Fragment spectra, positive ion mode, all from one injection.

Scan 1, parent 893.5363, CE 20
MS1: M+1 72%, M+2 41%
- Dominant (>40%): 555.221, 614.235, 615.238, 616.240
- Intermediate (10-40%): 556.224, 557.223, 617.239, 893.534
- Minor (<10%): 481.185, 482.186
Not annotated. tR 5.5 min.

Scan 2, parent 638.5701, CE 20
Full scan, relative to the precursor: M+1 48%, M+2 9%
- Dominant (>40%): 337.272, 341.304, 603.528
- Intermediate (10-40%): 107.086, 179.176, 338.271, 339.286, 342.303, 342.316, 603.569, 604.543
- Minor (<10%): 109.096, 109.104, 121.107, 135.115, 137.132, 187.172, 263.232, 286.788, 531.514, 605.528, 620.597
Composition C39H76NO5+; not identified further. Class: Glycerolipids. Confidence 0.99. tR 5.5 min.

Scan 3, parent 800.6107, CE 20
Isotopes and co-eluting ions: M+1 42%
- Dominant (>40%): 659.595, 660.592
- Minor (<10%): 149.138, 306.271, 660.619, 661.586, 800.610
Fragments are those of a phosphatidylethanolamine. Mass fits PE 40:2, C45H86NO8P, as [M+H]+. tR 5.5 min.

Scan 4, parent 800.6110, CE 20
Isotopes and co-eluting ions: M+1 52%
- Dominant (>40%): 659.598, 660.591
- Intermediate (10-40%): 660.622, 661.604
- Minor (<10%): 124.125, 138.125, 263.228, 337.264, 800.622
Lipid: PE 40:2 (C45H86NO8P, [M+H]+). Sum composition; the individual chains are not resolved. tR 5.6 min.

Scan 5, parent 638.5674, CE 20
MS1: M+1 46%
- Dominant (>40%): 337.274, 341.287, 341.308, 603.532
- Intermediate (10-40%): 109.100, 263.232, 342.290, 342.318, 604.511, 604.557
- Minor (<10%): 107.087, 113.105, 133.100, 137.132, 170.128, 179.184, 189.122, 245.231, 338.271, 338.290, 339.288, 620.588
Composition C39H76NO5+; not identified further. Confidence 0.91. tR 5.6 min.

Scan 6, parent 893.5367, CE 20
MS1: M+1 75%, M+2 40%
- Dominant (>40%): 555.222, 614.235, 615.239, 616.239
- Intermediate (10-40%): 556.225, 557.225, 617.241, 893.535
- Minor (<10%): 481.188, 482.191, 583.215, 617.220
Unassigned. tR 5.6 min.

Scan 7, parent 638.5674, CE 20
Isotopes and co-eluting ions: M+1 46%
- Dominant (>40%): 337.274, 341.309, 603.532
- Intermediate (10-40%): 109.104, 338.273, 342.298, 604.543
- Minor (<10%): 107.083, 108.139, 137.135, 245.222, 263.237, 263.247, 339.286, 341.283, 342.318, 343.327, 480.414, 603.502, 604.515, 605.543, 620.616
Composition C39H76NO5+; not identified further. Class: Glycerolipids. Confidence 0.99. tR 5.6 min.

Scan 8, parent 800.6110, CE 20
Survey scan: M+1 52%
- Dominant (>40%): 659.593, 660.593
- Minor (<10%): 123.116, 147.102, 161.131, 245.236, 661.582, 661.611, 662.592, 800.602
PE 40:2, C45H86NO8P, [M+H]+; phosphatidylethanolamine by its class-specific fragments. tR 5.6 min.

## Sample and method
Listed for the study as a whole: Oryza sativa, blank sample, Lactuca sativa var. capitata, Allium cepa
MS platform: Waters Xevo G2 Q-Tof
Run details: cultivar: Big smile; organism: Helianthus annuus; growth med: soil (promix and vermiculite); tissue: leaf, stem
Project: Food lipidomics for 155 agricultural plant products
